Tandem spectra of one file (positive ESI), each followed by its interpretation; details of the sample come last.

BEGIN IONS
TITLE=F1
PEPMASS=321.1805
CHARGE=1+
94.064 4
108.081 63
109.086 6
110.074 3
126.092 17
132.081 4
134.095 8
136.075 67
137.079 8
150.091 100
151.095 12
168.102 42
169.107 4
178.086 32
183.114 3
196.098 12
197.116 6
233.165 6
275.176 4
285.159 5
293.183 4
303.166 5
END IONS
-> Likely formula C17H24N2O4 ([M+H]+, ion C17H25N2O4+). Eluted at 3.9 min.
Annotated peaks: 108.081 C7H10N+; 126.092 C7H12NO+; 136.075 C8H10NO+; 150.091 C9H12NO+; 168.102 C9H14NO2+; 178.086 C10H12NO2+; 197.116 C11H17O3+; 233.165 C14H21N2O+ loss of C3H4O3; 285.159 C17H21N2O2+ loss of 2 H2O

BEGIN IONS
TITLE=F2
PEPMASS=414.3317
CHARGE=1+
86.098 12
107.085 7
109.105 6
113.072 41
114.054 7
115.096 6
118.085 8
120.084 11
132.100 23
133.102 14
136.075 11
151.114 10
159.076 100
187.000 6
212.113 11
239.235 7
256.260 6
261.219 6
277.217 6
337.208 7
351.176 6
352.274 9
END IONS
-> Likely formula C22H43N3O4 ([M+H]+, ion C22H44N3O4+). Class: Carboxylic acids and derivatives. Eluted at 6.8 min.
Candidates for C22H43N3O4 [M+H]+, with the chance of each: 0.10 Citrulline-C16:0, CCCCCCCCCCCCCCCC(=O)NC(CCCNC(N)=O)C(=O)O (in silico); 0.90 none of these
Annotated peaks: 107.085 C8H11+; 113.072 C5H9N2O+; 114.054 C5H8NO2+; 118.085 C5H12NO2+; 136.075 C8H10NO+; 159.076 C6H11N2O3+

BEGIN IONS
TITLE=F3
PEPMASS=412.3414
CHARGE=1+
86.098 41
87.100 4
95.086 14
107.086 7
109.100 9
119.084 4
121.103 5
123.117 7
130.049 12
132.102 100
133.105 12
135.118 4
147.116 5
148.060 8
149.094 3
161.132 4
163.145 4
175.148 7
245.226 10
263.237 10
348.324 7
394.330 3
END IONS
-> The ion is C24H46NO4+. Eluted at 6.9 min.
Annotated peaks: 95.086 C7H11+; 107.086 C8H11+; 109.100 C8H13+; 123.117 C9H15+; 130.049 C5H8NO3+; 132.102 C6H14NO2+; 147.116 C11H15+; 148.060 C5H10NO4+; 161.132 C12H17+; 175.148 C13H19+; 263.237 C18H31O+

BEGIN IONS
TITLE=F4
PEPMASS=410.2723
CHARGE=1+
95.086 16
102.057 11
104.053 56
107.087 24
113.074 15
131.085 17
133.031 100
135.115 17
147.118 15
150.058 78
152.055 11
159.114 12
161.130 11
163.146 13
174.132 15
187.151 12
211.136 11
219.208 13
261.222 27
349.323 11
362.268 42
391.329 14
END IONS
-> Likely formula C23H39NO3S ([M+H]+, ion C23H40NO3S+). Class: Carboxylic acids and derivatives. Eluted at 6.4 min.
Annotated peaks: 95.086 C7H11+; 104.053 C4H10NS+; 131.085 C10H11+; 133.031 C5H9O2S+; 150.058 C5H12NO2S+; 174.132 C9H20NS+; 187.151 C11H23S+; 211.136 C15H17N+•; 261.222 C18H29O+; 362.268 C22H36NO3+ loss of CH4S

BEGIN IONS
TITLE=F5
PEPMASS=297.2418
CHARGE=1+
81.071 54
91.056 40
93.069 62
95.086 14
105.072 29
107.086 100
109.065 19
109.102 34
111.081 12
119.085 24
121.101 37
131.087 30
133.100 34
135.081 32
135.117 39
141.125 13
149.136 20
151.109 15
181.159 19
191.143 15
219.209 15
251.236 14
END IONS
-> The ion is C18H33O3+. Eluted at 5.4 min.
Annotated peaks: 93.069 C7H9+; 95.086 C7H11+; 107.086 C8H11+; 109.065 C7H9O+; 109.102 C8H13+; 111.081 C7H11O+; 119.085 C9H11+; 121.101 C9H13+; 135.081 C9H11O+; 135.117 C10H15+; 181.159 C12H21O+; 251.236 C17H31O+ loss of CH2O2

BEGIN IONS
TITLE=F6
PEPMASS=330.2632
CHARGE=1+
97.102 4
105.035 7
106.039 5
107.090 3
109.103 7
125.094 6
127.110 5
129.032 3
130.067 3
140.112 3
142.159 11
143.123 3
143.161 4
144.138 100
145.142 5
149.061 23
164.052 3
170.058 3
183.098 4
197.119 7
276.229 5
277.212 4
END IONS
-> The ion is C18H36NO4+. Eluted at 4.4 min.
Annotated peaks: 97.102 C7H13+; 142.159 C9H20N+; 144.138 C8H18NO+; 149.061 C9H9O2+

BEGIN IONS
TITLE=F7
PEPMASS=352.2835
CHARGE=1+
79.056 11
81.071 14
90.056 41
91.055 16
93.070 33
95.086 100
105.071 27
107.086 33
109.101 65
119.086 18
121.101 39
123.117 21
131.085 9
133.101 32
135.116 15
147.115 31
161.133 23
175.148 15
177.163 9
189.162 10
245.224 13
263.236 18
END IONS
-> Lipid FA 18:2 amide of alanine (C21H37NO3, [M+H]+), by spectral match. Double-bond position and branching are not determined. Eluted at 7.3 min.
Annotated peaks: 81.071 C6H9+; 93.070 C7H9+; 95.086 C7H11+; 107.086 C8H11+; 109.101 C8H13+; 119.086 C9H11+; 121.101 C9H13+; 123.117 C9H15+; 133.101 C10H13+; 175.148 C13H19+; 177.163 C13H21+

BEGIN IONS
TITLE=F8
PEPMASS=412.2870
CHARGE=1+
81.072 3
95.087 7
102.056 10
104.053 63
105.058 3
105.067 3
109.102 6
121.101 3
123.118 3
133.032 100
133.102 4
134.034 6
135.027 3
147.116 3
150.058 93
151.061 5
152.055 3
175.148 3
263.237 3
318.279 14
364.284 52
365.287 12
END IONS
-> The ion is C23H42NO3S+. Eluted at 7.6 min.
Annotated peaks: 104.053 C4H10NS+; 133.032 C5H9O2S+; 133.102 C10H13+; 150.058 C5H12NO2S+; 318.279 C21H36NO+ loss of C2H6O2S; 364.284 C22H38NO3+ loss of CH4S

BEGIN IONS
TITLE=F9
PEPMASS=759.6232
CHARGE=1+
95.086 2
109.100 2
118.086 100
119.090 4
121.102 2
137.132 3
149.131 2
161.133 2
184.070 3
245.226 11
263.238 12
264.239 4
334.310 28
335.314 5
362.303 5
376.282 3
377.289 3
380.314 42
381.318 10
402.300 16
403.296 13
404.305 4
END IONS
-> The ion is C46H83N2O6+. Eluted at 7.7 min.
Annotated peaks: 118.086 C5H12NO2+; 245.226 C18H29+; 263.238 C18H31O+; 334.310 C22H40NO+; 380.314 C23H42NO3+; 402.300 C25H40NO3+; 403.296 C24H39N2O3+

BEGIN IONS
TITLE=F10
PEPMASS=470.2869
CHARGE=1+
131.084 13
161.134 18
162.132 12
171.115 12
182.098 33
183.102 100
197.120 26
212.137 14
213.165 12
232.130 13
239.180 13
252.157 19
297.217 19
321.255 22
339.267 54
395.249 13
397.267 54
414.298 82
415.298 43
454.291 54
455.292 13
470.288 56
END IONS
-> The ion is C26H41NNaO5+. Another ion of the same compound would help confirm this. Eluted at 5.4 min.
Annotated peaks: 183.102 C10H15O3+; 197.120 C14H15N+•; 232.130 C12H19NNaO2+; 239.180 C18H23+; 252.157 C12H23NNaO3+; 339.267 C24H35O+; 414.298 C24H41NNaO3+ loss of C2O2; 470.288 precursor

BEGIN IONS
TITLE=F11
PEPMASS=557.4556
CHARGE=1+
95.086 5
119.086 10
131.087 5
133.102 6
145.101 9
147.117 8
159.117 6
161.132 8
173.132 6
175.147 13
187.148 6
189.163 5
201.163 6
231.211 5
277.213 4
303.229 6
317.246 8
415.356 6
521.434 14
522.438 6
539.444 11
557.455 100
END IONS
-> Best ion formula, uncertain: C36H61O4+. Eluted at 6.5 min.
Annotated peaks: 95.086 C7H11+; 119.086 C9H11+; 133.102 C10H13+; 145.101 C11H13+; 147.117 C11H15+; 159.117 C12H15+; 161.132 C12H17+; 173.132 C13H17+; 175.147 C13H19+; 187.148 C14H19+; 189.163 C14H21+; 201.163 C15H21+; 231.211 C17H27+; 415.356 C28H47O2+; 521.434 C36H57O2+ loss of 2 H2O; 539.444 C36H59O3+ loss of H2O; 557.455 precursor

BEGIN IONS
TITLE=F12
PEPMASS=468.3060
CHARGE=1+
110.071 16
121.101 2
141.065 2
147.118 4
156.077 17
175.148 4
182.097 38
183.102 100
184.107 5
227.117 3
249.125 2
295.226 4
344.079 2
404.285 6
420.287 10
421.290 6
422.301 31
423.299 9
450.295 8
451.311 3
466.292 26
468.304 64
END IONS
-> The ion is C24H42N3O6+. Eluted at 4.2 min.
Annotated peaks: 110.071 C5H8N3+; 156.077 C6H10N3O2+; 182.097 C13H12N+; 183.102 C10H15O3+; 420.287 C23H38N3O4+ loss of CH4O2; 422.301 C23H40N3O4+ loss of CH2O2; 450.295 C24H40N3O5+ loss of H2O; 468.304 precursor

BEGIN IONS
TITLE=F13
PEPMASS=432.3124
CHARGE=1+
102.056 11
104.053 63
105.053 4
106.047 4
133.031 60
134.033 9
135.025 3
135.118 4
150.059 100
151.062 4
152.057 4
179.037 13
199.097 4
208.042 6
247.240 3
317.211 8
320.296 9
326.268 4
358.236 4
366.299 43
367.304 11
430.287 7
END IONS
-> Likely formula C23H45NO4S ([M+H]+, ion C23H46NO4S+). Eluted at 6.9 min.
Candidates for C23H45NO4S [M+H]+, with the chance of each: 0.17 CCCCCCC(O)CCCCCCCCCCC(=O)NC(CCSC)C(=O)O (in silico); 0.83 none of these
Annotated peaks: 102.056 C4H8NO2+; 104.053 C4H10NS+; 133.031 C5H9O2S+; 150.059 C5H12NO2S+; 179.037 C6H11O4S+; 320.296 C21H38NO+; 326.268 C19H36NO3+; 366.299 C22H40NO3+ loss of CH6OS

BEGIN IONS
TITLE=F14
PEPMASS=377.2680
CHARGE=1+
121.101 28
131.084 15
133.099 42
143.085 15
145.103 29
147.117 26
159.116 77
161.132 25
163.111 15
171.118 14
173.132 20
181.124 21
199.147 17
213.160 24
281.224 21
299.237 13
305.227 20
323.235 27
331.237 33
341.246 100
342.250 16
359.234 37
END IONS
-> The ion is C23H37O4+. Eluted at 4.6 min.
Candidates for C23H36O4 [M+H]+, with the chance of each: 0.08 CC(CC(=O)O)C1CCC2C3CC(O)C4CC(=O)CCC4(C)C3CCC12C; 0.04 CC(CC(=O)O)C1CCC2C3C=CC4CC(O)CCC4(C)C3CC(O)C12C; 0.88 none of these
Annotated peaks: 121.101 C9H13+; 143.085 C11H11+; 147.117 C11H15+; 159.116 C12H15+; 161.132 C12H17+; 163.111 C11H15O+; 173.132 C13H17+; 199.147 C15H19+; 299.237 C21H31O+ loss of C2H6O3; 305.227 C23H29+ loss of H8O4; 341.246 C23H33O2+ loss of 2 H2O

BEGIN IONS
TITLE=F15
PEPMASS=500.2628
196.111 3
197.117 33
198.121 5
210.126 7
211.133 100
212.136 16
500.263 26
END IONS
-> Not annotated. Eluted at 4.7 min.

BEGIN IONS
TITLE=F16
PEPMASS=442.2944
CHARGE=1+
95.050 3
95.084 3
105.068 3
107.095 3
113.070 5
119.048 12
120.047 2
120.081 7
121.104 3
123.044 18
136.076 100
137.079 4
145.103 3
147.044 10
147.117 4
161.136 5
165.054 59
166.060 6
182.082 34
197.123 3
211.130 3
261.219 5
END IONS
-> Likely formula C27H39NO4 ([M+H]+, ion C27H40NO4+). Eluted at 6.9 min.
Annotated peaks: 119.048 C8H7O+; 120.081 C8H10N+; 123.044 C7H7O2+; 136.076 C8H10NO+; 147.044 C9H7O2+; 165.054 C9H9O3+

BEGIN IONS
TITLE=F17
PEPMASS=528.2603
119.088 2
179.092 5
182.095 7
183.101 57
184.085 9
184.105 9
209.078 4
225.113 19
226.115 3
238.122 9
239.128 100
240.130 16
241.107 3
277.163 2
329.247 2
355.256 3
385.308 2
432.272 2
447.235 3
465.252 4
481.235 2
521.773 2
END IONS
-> No confident match or formula. Eluted at 5.0 min.

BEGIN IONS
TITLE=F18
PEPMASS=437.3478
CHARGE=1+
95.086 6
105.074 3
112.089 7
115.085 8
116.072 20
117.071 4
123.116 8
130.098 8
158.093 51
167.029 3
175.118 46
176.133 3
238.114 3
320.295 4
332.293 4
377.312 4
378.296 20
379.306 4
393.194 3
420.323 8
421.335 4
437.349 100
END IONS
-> Likely formula C24H44N4O3 ([M+H]+, ion C24H45N4O3+). Eluted at 6.1 min.
Annotated peaks: 95.086 C7H11+; 130.098 C5H12N3O+; 158.093 C6H12N3O2+; 175.118 C6H15N4O2+; 320.295 C21H38NO+; 379.306 C21H39N4O2+ loss of C3H6O; 420.323 C24H42N3O3+ loss of NH3; 437.349 precursor

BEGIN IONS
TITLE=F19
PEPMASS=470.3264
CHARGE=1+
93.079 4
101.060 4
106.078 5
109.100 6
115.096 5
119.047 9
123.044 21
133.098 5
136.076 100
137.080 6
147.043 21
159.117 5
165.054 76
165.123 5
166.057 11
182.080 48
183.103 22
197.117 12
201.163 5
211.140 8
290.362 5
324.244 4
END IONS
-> Likely formula C29H43NO4 ([M+H]+, ion C29H44NO4+). Eluted at 7.5 min.
Annotated peaks: 101.060 C5H9O2+; 123.044 C7H7O2+; 136.076 C8H10NO+; 159.117 C12H15+; 165.054 C9H9O3+; 182.080 C9H12NO3+; 197.117 C11H17O3+

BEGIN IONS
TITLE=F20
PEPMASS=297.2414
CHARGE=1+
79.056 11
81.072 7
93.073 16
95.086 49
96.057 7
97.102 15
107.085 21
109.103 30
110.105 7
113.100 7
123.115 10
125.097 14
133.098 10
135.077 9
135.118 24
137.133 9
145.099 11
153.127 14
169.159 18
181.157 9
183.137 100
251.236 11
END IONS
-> The ion is C18H33O3+. Eluted at 7.0 min.
Annotated peaks: 95.086 C7H11+; 97.102 C7H13+; 107.085 C8H11+; 135.118 C10H15+; 137.133 C10H17+; 153.127 C10H17O+; 169.159 C11H21O+; 183.137 C11H19O2+; 251.236 C17H31O+ loss of CH2O2

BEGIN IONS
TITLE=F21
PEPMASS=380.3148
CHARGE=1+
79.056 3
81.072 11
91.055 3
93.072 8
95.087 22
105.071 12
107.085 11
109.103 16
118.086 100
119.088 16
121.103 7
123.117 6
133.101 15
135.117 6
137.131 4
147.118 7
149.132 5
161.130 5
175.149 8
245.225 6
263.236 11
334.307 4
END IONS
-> The ion is C23H42NO3+. Eluted at 7.7 min.
Annotated peaks: 105.071 C8H9+; 107.085 C8H11+; 118.086 C5H12NO2+; 123.117 C9H15+; 133.101 C10H13+; 135.117 C10H15+; 147.118 C11H15+; 149.132 C11H17+; 175.149 C13H19+; 245.225 C18H29+; 263.236 C18H31O+

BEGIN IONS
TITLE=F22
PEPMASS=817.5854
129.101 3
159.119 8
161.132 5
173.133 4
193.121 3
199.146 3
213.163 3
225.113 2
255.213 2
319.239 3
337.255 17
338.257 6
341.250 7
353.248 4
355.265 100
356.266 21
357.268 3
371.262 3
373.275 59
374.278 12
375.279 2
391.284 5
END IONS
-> No confident match or formula. Eluted at 4.9 min.

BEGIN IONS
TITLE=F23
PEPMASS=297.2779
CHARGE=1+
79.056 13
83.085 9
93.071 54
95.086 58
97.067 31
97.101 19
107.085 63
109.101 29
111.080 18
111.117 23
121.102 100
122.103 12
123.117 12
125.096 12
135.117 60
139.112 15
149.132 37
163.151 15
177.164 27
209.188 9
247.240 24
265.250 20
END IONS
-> Lipid FA 18:1 methyl ester (C19H36O2, [M+H]+); chains and positions are not fixed. Eluted at 8.0 min.
Annotated peaks: 83.085 C6H11+; 95.086 C7H11+; 97.101 C7H13+; 107.085 C8H11+; 109.101 C8H13+; 111.080 C7H11O+; 111.117 C8H15+; 121.102 C9H13+; 123.117 C9H15+; 125.096 C8H13O+; 135.117 C10H15+; 139.112 C9H15O+; 149.132 C11H17+

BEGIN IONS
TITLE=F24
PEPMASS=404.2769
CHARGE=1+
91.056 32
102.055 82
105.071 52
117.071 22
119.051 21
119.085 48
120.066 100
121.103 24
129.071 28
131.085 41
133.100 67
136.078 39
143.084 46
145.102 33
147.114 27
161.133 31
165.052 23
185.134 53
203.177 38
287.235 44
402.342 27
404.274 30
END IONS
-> The ion is C22H39NNaO4+. Another ion of the same compound would help confirm this. Eluted at 7.1 min.
Annotated peaks: 102.055 C4H8NO2+; 105.071 C8H9+; 119.085 C9H11+; 120.066 C4H10NO3+; 131.085 C10H11+; 145.102 C11H13+; 161.133 C12H17+; 165.052 C7H10NaO3+; 287.235 C18H32NaO+; 404.274 precursor

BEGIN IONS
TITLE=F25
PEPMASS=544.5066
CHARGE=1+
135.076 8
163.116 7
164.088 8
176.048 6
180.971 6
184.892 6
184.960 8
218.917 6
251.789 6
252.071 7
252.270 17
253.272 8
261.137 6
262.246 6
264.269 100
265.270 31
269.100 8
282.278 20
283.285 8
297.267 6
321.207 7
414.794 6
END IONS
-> Level 3: Cer 18:1;O2/18:2 | C36H67NO3 | [M+H-H2O]+. Double-bond positions are not determined. Eluted at 10.1 min.
Annotated peaks: 264.269 C18H34N+; 282.278 C18H36NO+

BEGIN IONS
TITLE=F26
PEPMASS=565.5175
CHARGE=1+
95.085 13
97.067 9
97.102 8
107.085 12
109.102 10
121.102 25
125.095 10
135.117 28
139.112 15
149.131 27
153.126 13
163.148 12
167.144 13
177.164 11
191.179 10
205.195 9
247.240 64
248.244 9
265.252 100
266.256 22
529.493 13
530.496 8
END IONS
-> The ion is C36H69O4+. Eluted at 8.4 min.
Annotated peaks: 95.085 C7H11+; 97.102 C7H13+; 107.085 C8H11+; 109.102 C8H13+; 135.117 C10H15+; 139.112 C9H15O+; 163.148 C12H19+; 167.144 C11H19O+; 177.164 C13H21+; 191.179 C14H23+; 205.195 C15H25+; 265.252 C18H33O+

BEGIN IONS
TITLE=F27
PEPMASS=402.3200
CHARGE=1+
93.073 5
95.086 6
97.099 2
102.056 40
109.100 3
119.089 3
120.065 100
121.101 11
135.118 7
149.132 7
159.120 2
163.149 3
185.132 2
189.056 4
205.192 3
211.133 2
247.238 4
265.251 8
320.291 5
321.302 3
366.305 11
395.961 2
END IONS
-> The ion is C22H44NO5+. Eluted at 6.3 min.
Annotated peaks: 95.086 C7H11+; 102.056 C4H8NO2+; 120.065 C4H10NO3+; 121.101 C9H13+; 135.118 C10H15+; 149.132 C11H17+

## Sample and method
Species: Mus musculus
Acquired on: impact
Material: caecum tissue
Extract: methanol-water (1:1)
Health: healthy
Method: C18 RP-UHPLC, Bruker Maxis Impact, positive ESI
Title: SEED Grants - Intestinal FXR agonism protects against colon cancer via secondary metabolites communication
Keywords: SEED Grants, Mouse, GNPS, Metabolomics
